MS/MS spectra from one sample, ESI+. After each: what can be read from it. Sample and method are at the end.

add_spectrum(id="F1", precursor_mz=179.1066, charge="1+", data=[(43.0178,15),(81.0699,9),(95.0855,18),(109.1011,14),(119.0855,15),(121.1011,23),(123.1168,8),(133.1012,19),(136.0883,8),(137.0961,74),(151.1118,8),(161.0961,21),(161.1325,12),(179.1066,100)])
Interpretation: Ion formula C11H15O2+; adduct and structure open. Confidence 1.00. tR 582 s.
Annotated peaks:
m/z 43.0178 C2H3O+
m/z 81.0699 C6H9+
m/z 95.0855 C7H11+
m/z 109.1011 C8H13+
m/z 119.0855 C9H11+
m/z 123.1168 C9H15+
m/z 133.1012 C10H13+
m/z 136.0883 C9H12O+•
m/z 137.0961 C9H13O+
m/z 151.1118 C10H15O+
m/z 161.0961 C11H13O+
m/z 179.1066 C11H15O2+ (precursor)

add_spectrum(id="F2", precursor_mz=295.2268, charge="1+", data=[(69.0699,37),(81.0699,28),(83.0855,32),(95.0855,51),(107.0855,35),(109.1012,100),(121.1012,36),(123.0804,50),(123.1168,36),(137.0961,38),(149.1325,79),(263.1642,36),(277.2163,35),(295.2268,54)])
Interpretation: Ion formula C18H31O3+; adduct and structure open. Confidence 1.00. tR 583 s.
Annotated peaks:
m/z 69.0699 C5H9+
m/z 81.0699 C6H9+
m/z 83.0855 C6H11+
m/z 95.0855 C7H11+
m/z 107.0855 C8H11+
m/z 109.1012 C8H13+
m/z 123.1168 C9H15+
m/z 137.0961 C9H13O+
m/z 149.1325 C11H17+
m/z 277.2163 C18H29O2+
m/z 295.2268 C18H31O3+ (precursor)

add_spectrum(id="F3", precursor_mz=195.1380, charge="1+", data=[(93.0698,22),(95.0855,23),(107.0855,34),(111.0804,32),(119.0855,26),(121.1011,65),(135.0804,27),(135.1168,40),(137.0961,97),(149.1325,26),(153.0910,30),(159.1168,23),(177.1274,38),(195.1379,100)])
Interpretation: Ion formula C12H19O2+; adduct and structure open. Confidence 1.00. tR 584 s.
Annotated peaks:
m/z 93.0698 C7H9+
m/z 95.0855 C7H11+
m/z 107.0855 C8H11+
m/z 111.0804 C7H11O+
m/z 119.0855 C9H11+
m/z 135.0804 C9H11O+
m/z 135.1168 C10H15+
m/z 137.0961 C9H13O+
m/z 149.1325 C11H17+
m/z 153.0910 C9H13O2+
m/z 159.1168 C12H15+
m/z 177.1274 C12H17O+
m/z 195.1379 C12H19O2+ (precursor)

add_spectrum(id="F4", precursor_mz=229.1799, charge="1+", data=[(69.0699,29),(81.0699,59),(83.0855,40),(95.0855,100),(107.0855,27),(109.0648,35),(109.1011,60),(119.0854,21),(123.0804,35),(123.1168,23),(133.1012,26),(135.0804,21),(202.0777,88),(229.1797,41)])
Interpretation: Ion C13H25O3+, likely [M+H]+ of C13H24O3; structure open. Confidence 0.94. tR 585 s.
Annotated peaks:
m/z 69.0699 C5H9+
m/z 81.0699 C6H9+
m/z 83.0855 C6H11+
m/z 95.0855 C7H11+
m/z 107.0855 C8H11+
m/z 109.0648 C7H9O+
m/z 109.1011 C8H13+
m/z 119.0854 C9H11+
m/z 123.1168 C9H15+
m/z 133.1012 C10H13+
m/z 229.1797 C13H25O3+ (precursor)

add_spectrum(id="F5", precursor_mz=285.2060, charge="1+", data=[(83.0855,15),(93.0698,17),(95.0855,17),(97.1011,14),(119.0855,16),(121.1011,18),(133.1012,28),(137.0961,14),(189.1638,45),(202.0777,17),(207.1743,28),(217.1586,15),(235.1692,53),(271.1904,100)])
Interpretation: Ion C16H29O4+, likely [M+H]+ of C16H28O4; structure open. Confidence 0.90. tR 586 s.
Annotated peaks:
m/z 83.0855 C6H11+
m/z 93.0698 C7H9+
m/z 95.0855 C7H11+
m/z 97.1011 C7H13+
m/z 119.0855 C9H11+
m/z 133.1012 C10H13+
m/z 137.0961 C9H13O+
m/z 189.1638 C14H21+
m/z 207.1743 C14H23O+
m/z 217.1586 C15H21O+
m/z 235.1692 C15H23O2+
m/z 271.1904 C15H27O4+

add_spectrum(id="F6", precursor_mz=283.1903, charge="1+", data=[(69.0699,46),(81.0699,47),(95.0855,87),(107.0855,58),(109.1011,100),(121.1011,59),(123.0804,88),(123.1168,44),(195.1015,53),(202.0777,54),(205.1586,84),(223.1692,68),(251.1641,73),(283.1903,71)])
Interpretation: Ion formula C16H27O4+; adduct and structure open. Confidence 0.99. tR 586 s.
Annotated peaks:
m/z 69.0699 C5H9+
m/z 81.0699 C6H9+
m/z 95.0855 C7H11+
m/z 107.0855 C8H11+
m/z 109.1011 C8H13+
m/z 123.1168 C9H15+
m/z 195.1015 C11H15O3+
m/z 205.1586 C14H21O+
m/z 223.1692 C14H23O2+
m/z 251.1641 C15H23O3+
m/z 283.1903 C16H27O4+ (precursor)

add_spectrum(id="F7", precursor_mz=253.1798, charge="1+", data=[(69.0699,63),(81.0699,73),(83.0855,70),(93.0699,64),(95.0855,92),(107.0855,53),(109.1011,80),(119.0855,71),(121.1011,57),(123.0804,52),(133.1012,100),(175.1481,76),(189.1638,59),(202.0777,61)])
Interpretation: Ion formula C15H25O3+; adduct and structure open. Confidence 1.00. tR 586 s.
Annotated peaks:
m/z 69.0699 C5H9+
m/z 81.0699 C6H9+
m/z 83.0855 C6H11+
m/z 93.0699 C7H9+
m/z 95.0855 C7H11+
m/z 107.0855 C8H11+
m/z 109.1011 C8H13+
m/z 119.0855 C9H11+
m/z 133.1012 C10H13+
m/z 175.1481 C13H19+
m/z 189.1638 C14H21+

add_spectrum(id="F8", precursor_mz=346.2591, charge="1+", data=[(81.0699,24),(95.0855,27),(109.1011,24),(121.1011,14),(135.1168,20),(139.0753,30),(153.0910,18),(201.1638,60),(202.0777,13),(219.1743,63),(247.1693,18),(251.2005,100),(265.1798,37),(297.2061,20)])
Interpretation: Ion formula C18H36NO5+; adduct and structure open. Confidence 1.00. tR 587 s.
Annotated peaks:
m/z 81.0699 C6H9+
m/z 95.0855 C7H11+
m/z 109.1011 C8H13+
m/z 135.1168 C10H15+
m/z 139.0753 C8H11O2+
m/z 153.0910 C9H13O2+
m/z 201.1638 C15H21+
m/z 219.1743 C15H23O+
m/z 247.1693 C16H23O2+
m/z 251.2005 C16H27O2+
m/z 265.1798 C16H25O3+
m/z 297.2061 C17H29O4+

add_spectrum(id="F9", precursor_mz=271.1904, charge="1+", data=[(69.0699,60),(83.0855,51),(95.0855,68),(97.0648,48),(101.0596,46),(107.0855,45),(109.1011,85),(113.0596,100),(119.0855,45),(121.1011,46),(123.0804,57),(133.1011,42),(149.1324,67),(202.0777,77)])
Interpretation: Ion formula C15H27O4+; adduct and structure open. Confidence 1.00. Possibly an in-source product of F5. tR 587 s.
Annotated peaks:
m/z 69.0699 C5H9+
m/z 83.0855 C6H11+
m/z 95.0855 C7H11+
m/z 97.0648 C6H9O+
m/z 101.0596 C5H9O2+
m/z 107.0855 C8H11+
m/z 109.1011 C8H13+
m/z 113.0596 C6H9O2+
m/z 119.0855 C9H11+
m/z 133.1011 C10H13+
m/z 149.1324 C11H17+

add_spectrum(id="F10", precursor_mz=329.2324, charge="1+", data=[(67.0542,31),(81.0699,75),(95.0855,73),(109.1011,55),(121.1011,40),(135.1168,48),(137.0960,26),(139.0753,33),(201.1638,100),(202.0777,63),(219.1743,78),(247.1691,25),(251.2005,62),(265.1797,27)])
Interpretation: Ion C18H33O5+, likely [M+H]+ of C18H32O5; structure open. Confidence 0.90. tR 587 s.
Annotated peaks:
m/z 67.0542 C5H7+
m/z 81.0699 C6H9+
m/z 95.0855 C7H11+
m/z 109.1011 C8H13+
m/z 135.1168 C10H15+
m/z 137.0960 C9H13O+
m/z 139.0753 C8H11O2+
m/z 201.1638 C15H21+
m/z 219.1743 C15H23O+
m/z 247.1691 C16H23O2+
m/z 251.2005 C16H27O2+
m/z 265.1797 C16H25O3+

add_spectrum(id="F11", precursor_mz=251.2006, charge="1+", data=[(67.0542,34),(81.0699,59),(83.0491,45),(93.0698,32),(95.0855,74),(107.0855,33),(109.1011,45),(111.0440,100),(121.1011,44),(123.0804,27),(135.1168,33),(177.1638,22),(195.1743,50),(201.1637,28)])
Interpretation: Ion formula C16H27O2+; adduct and structure open. Confidence 1.00. tR 588 s.
Annotated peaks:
m/z 67.0542 C5H7+
m/z 81.0699 C6H9+
m/z 83.0491 C5H7O+
m/z 93.0698 C7H9+
m/z 95.0855 C7H11+
m/z 107.0855 C8H11+
m/z 109.1011 C8H13+
m/z 111.0440 C6H7O2+
m/z 135.1168 C10H15+
m/z 177.1638 C13H21+
m/z 195.1743 C13H23O+
m/z 201.1637 C15H21+

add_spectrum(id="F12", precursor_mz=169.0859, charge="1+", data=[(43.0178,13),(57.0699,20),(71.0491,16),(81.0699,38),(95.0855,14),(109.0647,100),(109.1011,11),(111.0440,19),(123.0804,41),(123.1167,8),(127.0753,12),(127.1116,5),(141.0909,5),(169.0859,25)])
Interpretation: Ion formula C9H13O3+; adduct and structure open. Confidence 1.00. tR 588 s.
Annotated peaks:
m/z 43.0178 C2H3O+
m/z 57.0699 C4H9+
m/z 71.0491 C4H7O+
m/z 81.0699 C6H9+
m/z 95.0855 C7H11+
m/z 109.0647 C7H9O+
m/z 111.0440 C6H7O2+
m/z 127.0753 C7H11O2+
m/z 141.0909 C8H13O2+
m/z 169.0859 C9H13O3+ (precursor)

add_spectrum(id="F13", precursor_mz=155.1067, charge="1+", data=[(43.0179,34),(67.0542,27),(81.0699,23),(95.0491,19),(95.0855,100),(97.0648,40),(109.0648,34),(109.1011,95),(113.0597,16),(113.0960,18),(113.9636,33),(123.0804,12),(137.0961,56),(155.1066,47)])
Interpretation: Ion formula C9H15O2+; adduct and structure open. Confidence 1.00. tR 588 s.
Annotated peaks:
m/z 43.0179 C2H3O+
m/z 67.0542 C5H7+
m/z 81.0699 C6H9+
m/z 95.0491 C6H7O+
m/z 95.0855 C7H11+
m/z 97.0648 C6H9O+
m/z 109.0648 C7H9O+
m/z 109.1011 C8H13+
m/z 113.0597 C6H9O2+
m/z 113.0960 C7H13O+
m/z 137.0961 C9H13O+
m/z 155.1066 C9H15O2+ (precursor)

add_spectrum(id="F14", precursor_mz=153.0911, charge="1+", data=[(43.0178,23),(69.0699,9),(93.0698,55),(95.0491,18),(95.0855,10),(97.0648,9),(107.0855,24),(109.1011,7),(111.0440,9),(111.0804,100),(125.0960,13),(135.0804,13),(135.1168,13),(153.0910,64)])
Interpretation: Ion formula C9H13O2+; adduct and structure open. Confidence 0.99. tR 589 s.
Annotated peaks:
m/z 43.0178 C2H3O+
m/z 69.0699 C5H9+
m/z 93.0698 C7H9+
m/z 95.0491 C6H7O+
m/z 95.0855 C7H11+
m/z 97.0648 C6H9O+
m/z 107.0855 C8H11+
m/z 109.1011 C8H13+
m/z 111.0440 C6H7O2+
m/z 111.0804 C7H11O+
m/z 125.0960 C8H13O+
m/z 135.0804 C9H11O+
m/z 153.0910 C9H13O2+ (precursor)

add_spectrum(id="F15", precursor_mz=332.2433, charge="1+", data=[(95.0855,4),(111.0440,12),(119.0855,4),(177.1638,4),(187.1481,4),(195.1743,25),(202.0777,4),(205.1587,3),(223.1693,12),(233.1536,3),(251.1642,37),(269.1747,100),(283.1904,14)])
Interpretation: Ion C17H34NO5+, likely [M+NH4]+ of C17H30O5; structure open. Confidence 0.98. tR 589 s.
Annotated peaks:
m/z 95.0855 C7H11+
m/z 111.0440 C6H7O2+
m/z 177.1638 C13H21+
m/z 195.1743 C13H23O+
m/z 223.1693 C14H23O2+
m/z 251.1642 C15H23O3+
m/z 269.1747 C15H25O4+
m/z 283.1904 C16H27O4+

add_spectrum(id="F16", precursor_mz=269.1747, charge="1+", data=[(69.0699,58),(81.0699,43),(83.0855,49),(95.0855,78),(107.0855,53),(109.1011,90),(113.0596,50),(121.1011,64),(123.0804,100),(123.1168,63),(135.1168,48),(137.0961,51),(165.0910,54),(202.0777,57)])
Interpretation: Ion formula C15H25O4+; adduct and structure open. Confidence 1.00. Possibly an in-source product of F15. tR 591 s.
Annotated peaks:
m/z 69.0699 C5H9+
m/z 81.0699 C6H9+
m/z 83.0855 C6H11+
m/z 95.0855 C7H11+
m/z 107.0855 C8H11+
m/z 109.1011 C8H13+
m/z 113.0596 C6H9O2+
m/z 123.1168 C9H15+
m/z 135.1168 C10H15+
m/z 137.0961 C9H13O+
m/z 165.0910 C10H13O2+

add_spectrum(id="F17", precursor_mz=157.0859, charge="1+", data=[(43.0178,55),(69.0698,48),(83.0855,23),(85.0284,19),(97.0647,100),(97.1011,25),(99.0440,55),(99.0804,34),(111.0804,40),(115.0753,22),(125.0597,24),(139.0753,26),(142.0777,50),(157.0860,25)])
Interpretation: Ion formula C8H13O3+; adduct and structure open. Confidence 1.00. tR 592 s.
Annotated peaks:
m/z 43.0178 C2H3O+
m/z 69.0698 C5H9+
m/z 83.0855 C6H11+
m/z 85.0284 C4H5O2+
m/z 97.0647 C6H9O+
m/z 99.0440 C5H7O2+
m/z 99.0804 C6H11O+
m/z 111.0804 C7H11O+
m/z 115.0753 C6H11O2+
m/z 125.0597 C7H9O2+
m/z 139.0753 C8H11O2+
m/z 157.0860 C8H13O3+ (precursor)

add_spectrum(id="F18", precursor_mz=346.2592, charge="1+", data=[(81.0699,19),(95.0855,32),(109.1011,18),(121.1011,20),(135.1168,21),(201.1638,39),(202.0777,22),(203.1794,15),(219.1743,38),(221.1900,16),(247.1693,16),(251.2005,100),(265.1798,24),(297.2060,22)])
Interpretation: Ion C18H36NO5+, likely [M+NH4]+ of C18H32O5; structure open. Confidence 0.97. tR 592 s.
Annotated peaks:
m/z 81.0699 C6H9+
m/z 95.0855 C7H11+
m/z 109.1011 C8H13+
m/z 135.1168 C10H15+
m/z 201.1638 C15H21+
m/z 203.1794 C15H23+
m/z 219.1743 C15H23O+
m/z 221.1900 C15H25O+
m/z 247.1693 C16H23O2+
m/z 251.2005 C16H27O2+
m/z 265.1798 C16H25O3+
m/z 297.2060 C17H29O4+

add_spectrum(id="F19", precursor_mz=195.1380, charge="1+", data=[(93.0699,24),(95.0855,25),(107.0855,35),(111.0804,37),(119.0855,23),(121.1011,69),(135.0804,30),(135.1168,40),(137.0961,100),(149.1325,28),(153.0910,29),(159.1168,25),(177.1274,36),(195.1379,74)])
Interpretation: Ion formula C12H19O2+; adduct and structure open. Confidence 1.00. tR 592 s.
Annotated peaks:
m/z 93.0699 C7H9+
m/z 95.0855 C7H11+
m/z 107.0855 C8H11+
m/z 111.0804 C7H11O+
m/z 119.0855 C9H11+
m/z 135.0804 C9H11O+
m/z 135.1168 C10H15+
m/z 137.0961 C9H13O+
m/z 149.1325 C11H17+
m/z 153.0910 C9H13O2+
m/z 159.1168 C12H15+
m/z 177.1274 C12H17O+
m/z 195.1379 C12H19O2+ (precursor)

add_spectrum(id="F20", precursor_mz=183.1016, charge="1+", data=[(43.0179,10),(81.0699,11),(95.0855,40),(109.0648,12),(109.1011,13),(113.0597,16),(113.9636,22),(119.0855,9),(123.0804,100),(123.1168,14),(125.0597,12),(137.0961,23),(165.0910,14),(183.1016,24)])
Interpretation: Ion C10H15O3+, likely [M+H]+ of C10H14O3; structure open. Confidence 0.86. tR 593 s.
Annotated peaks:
m/z 43.0179 C2H3O+
m/z 81.0699 C6H9+
m/z 95.0855 C7H11+
m/z 109.0648 C7H9O+
m/z 109.1011 C8H13+
m/z 113.0597 C6H9O2+
m/z 119.0855 C9H11+
m/z 125.0597 C7H9O2+
m/z 137.0961 C9H13O+
m/z 165.0910 C10H13O2+
m/z 183.1016 C10H15O3+ (precursor)

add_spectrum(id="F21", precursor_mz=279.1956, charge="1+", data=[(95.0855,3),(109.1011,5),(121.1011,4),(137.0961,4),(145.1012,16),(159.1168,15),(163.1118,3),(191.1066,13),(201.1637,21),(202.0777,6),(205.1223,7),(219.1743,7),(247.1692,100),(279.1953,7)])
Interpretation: Ion formula C17H27O3+; adduct and structure open. Confidence 1.00. tR 594 s.
Annotated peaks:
m/z 109.1011 C8H13+
m/z 137.0961 C9H13O+
m/z 145.1012 C11H13+
m/z 159.1168 C12H15+
m/z 191.1066 C12H15O2+
m/z 201.1637 C15H21+
m/z 205.1223 C13H17O2+
m/z 219.1743 C15H23O+
m/z 247.1692 C16H23O2+
m/z 279.1953 C17H27O3+ (precursor)

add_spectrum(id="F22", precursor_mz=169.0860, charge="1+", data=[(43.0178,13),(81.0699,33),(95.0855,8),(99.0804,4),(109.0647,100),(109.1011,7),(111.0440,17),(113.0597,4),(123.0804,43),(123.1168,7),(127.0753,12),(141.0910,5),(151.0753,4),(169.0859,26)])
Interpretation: Ion C9H13O3+, likely [M+H]+ of C9H12O3; structure open. Confidence 0.83. tR 594 s.
Annotated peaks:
m/z 43.0178 C2H3O+
m/z 81.0699 C6H9+
m/z 95.0855 C7H11+
m/z 99.0804 C6H11O+
m/z 109.0647 C7H9O+
m/z 111.0440 C6H7O2+
m/z 127.0753 C7H11O2+
m/z 141.0910 C8H13O2+
m/z 151.0753 C9H11O2+
m/z 169.0859 C9H13O3+ (precursor)
Ranked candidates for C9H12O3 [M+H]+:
3-methyl-2-(3-oxobutyl)-2H-furan-5-one, CC(=O)CCC1OC(=O)C=C1C: 0.27
3,5-dimethyl-5-(2-oxopropyl)furan-2-one, CC(=O)CC1(C)C=C(C)C(=O)O1: 0.14
CC(=O)CCC1=C(C)COC1=O (in silico): 0.05
not listed: 0.54

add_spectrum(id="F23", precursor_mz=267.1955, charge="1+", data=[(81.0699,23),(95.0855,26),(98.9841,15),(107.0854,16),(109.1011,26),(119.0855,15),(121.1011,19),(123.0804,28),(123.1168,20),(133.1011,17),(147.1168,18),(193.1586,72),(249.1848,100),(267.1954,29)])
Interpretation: Ion formula C16H27O3+; adduct and structure open. Possibly formed in the source. Confidence 1.00. tR 595 s.
Annotated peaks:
m/z 81.0699 C6H9+
m/z 95.0855 C7H11+
m/z 107.0854 C8H11+
m/z 109.1011 C8H13+
m/z 119.0855 C9H11+
m/z 123.1168 C9H15+
m/z 133.1011 C10H13+
m/z 147.1168 C11H15+
m/z 193.1586 C13H21O+
m/z 249.1848 C16H25O2+
m/z 267.1954 C16H27O3+ (precursor)

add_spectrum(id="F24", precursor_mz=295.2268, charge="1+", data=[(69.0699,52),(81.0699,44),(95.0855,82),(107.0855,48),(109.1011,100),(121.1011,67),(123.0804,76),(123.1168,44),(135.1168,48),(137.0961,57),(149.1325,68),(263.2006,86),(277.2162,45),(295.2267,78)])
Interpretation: Ion formula C18H31O3+; adduct and structure open. Confidence 1.00. tR 597 s.
Annotated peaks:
m/z 69.0699 C5H9+
m/z 81.0699 C6H9+
m/z 95.0855 C7H11+
m/z 107.0855 C8H11+
m/z 109.1011 C8H13+
m/z 123.1168 C9H15+
m/z 135.1168 C10H15+
m/z 137.0961 C9H13O+
m/z 149.1325 C11H17+
m/z 263.2006 C17H27O2+
m/z 277.2162 C18H29O2+
m/z 295.2267 C18H31O3+ (precursor)

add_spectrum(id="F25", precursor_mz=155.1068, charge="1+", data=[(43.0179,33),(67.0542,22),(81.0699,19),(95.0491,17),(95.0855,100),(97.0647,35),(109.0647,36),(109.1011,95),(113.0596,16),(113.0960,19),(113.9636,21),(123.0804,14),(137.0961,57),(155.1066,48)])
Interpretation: Ion C9H15O2+, likely [M+H]+ of C9H14O2; structure open. Confidence 0.83. tR 598 s.
Annotated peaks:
m/z 43.0179 C2H3O+
m/z 67.0542 C5H7+
m/z 81.0699 C6H9+
m/z 95.0491 C6H7O+
m/z 95.0855 C7H11+
m/z 97.0647 C6H9O+
m/z 109.0647 C7H9O+
m/z 109.1011 C8H13+
m/z 113.0596 C6H9O2+
m/z 113.0960 C7H13O+
m/z 137.0961 C9H13O+
m/z 155.1066 C9H15O2+ (precursor)

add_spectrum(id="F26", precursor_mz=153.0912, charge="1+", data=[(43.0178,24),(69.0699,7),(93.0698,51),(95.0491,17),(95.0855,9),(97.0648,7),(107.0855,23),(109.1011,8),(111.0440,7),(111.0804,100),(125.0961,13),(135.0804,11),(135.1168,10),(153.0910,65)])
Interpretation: Ion formula C9H13O2+; adduct and structure open. Confidence 0.99. tR 598 s.
Annotated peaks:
m/z 43.0178 C2H3O+
m/z 69.0699 C5H9+
m/z 93.0698 C7H9+
m/z 95.0491 C6H7O+
m/z 95.0855 C7H11+
m/z 97.0648 C6H9O+
m/z 107.0855 C8H11+
m/z 109.1011 C8H13+
m/z 111.0440 C6H7O2+
m/z 111.0804 C7H11O+
m/z 125.0961 C8H13O+
m/z 135.0804 C9H11O+
m/z 153.0910 C9H13O2+ (precursor)

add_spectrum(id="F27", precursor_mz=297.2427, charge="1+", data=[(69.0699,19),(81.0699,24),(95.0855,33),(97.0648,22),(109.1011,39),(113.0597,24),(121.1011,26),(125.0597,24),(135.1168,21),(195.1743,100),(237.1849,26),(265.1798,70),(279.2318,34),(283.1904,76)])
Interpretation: Ion formula C18H33O3+; adduct and structure open. Confidence 1.00. tR 598 s.
Annotated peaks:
m/z 69.0699 C5H9+
m/z 81.0699 C6H9+
m/z 95.0855 C7H11+
m/z 97.0648 C6H9O+
m/z 109.1011 C8H13+
m/z 113.0597 C6H9O2+
m/z 125.0597 C7H9O2+
m/z 135.1168 C10H15+
m/z 195.1743 C13H23O+
m/z 237.1849 C15H25O2+
m/z 279.2318 C18H31O2+

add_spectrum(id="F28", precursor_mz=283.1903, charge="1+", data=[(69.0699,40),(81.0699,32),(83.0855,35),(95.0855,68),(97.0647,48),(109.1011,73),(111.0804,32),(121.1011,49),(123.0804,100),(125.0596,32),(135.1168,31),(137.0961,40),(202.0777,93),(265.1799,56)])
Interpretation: Ion formula C16H27O4+; adduct and structure open. Confidence 0.99. tR 599 s.
Annotated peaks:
m/z 69.0699 C5H9+
m/z 81.0699 C6H9+
m/z 83.0855 C6H11+
m/z 95.0855 C7H11+
m/z 97.0647 C6H9O+
m/z 109.1011 C8H13+
m/z 111.0804 C7H11O+
m/z 125.0596 C7H9O2+
m/z 135.1168 C10H15+
m/z 137.0961 C9H13O+
m/z 265.1799 C16H25O3+

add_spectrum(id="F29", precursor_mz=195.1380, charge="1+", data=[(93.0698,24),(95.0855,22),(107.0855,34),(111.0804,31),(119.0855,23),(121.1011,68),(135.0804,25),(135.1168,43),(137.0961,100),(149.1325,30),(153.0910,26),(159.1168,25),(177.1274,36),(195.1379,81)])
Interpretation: Ion formula C12H19O2+; adduct and structure open. Confidence 1.00. tR 600 s.
Annotated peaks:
m/z 93.0698 C7H9+
m/z 95.0855 C7H11+
m/z 107.0855 C8H11+
m/z 111.0804 C7H11O+
m/z 119.0855 C9H11+
m/z 135.0804 C9H11O+
m/z 135.1168 C10H15+
m/z 137.0961 C9H13O+
m/z 149.1325 C11H17+
m/z 153.0910 C9H13O2+
m/z 159.1168 C12H15+
m/z 177.1274 C12H17O+
m/z 195.1379 C12H19O2+ (precursor)

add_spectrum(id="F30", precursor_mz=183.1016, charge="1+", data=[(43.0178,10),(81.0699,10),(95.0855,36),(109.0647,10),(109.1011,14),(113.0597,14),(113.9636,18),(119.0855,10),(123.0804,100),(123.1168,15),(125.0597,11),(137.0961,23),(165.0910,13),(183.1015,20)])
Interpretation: Ion C10H15O3+, likely [M+H]+ of C10H14O3; structure open. Confidence 0.86. tR 600 s.
Annotated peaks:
m/z 43.0178 C2H3O+
m/z 81.0699 C6H9+
m/z 95.0855 C7H11+
m/z 109.0647 C7H9O+
m/z 109.1011 C8H13+
m/z 113.0597 C6H9O2+
m/z 119.0855 C9H11+
m/z 125.0597 C7H9O2+
m/z 137.0961 C9H13O+
m/z 165.0910 C10H13O2+
m/z 183.1015 C10H15O3+ (precursor)

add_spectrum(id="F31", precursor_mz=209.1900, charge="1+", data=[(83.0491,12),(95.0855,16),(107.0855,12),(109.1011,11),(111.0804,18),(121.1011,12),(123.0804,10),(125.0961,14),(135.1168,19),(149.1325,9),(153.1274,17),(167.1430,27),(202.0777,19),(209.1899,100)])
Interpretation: Ion formula C14H25O+; adduct and structure open. Confidence 1.00. tR 602 s.
Annotated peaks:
m/z 83.0491 C5H7O+
m/z 95.0855 C7H11+
m/z 107.0855 C8H11+
m/z 109.1011 C8H13+
m/z 111.0804 C7H11O+
m/z 125.0961 C8H13O+
m/z 135.1168 C10H15+
m/z 149.1325 C11H17+
m/z 153.1274 C10H17O+
m/z 167.1430 C11H19O+
m/z 209.1899 C14H25O+ (precursor)

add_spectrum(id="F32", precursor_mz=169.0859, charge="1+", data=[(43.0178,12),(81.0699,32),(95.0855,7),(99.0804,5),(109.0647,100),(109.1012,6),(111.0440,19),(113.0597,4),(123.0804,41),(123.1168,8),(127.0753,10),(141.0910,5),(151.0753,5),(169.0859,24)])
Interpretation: Ion formula C9H13O3+; adduct and structure open. Confidence 1.00. tR 603 s.
Annotated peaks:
m/z 43.0178 C2H3O+
m/z 81.0699 C6H9+
m/z 95.0855 C7H11+
m/z 99.0804 C6H11O+
m/z 109.0647 C7H9O+
m/z 111.0440 C6H7O2+
m/z 127.0753 C7H11O2+
m/z 141.0910 C8H13O2+
m/z 151.0753 C9H11O2+
m/z 169.0859 C9H13O3+ (precursor)

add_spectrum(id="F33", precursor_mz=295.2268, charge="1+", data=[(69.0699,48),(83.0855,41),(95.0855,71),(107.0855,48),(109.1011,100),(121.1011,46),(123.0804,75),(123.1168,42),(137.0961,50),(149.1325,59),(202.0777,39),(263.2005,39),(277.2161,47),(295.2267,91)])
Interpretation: Ion formula C18H31O3+; adduct and structure open. Confidence 1.00. tR 603 s.
Annotated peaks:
m/z 69.0699 C5H9+
m/z 83.0855 C6H11+
m/z 95.0855 C7H11+
m/z 107.0855 C8H11+
m/z 109.1011 C8H13+
m/z 123.1168 C9H15+
m/z 137.0961 C9H13O+
m/z 149.1325 C11H17+
m/z 263.2005 C17H27O2+
m/z 277.2161 C18H29O2+
m/z 295.2267 C18H31O3+ (precursor)

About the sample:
Source given for the study: environmental samples
Study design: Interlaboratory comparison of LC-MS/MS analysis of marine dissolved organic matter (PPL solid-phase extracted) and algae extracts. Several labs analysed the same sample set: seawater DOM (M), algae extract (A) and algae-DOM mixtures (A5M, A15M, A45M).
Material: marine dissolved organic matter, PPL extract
Extract: PPL solid-phase extraction
Method: laboratory 19
Dataset: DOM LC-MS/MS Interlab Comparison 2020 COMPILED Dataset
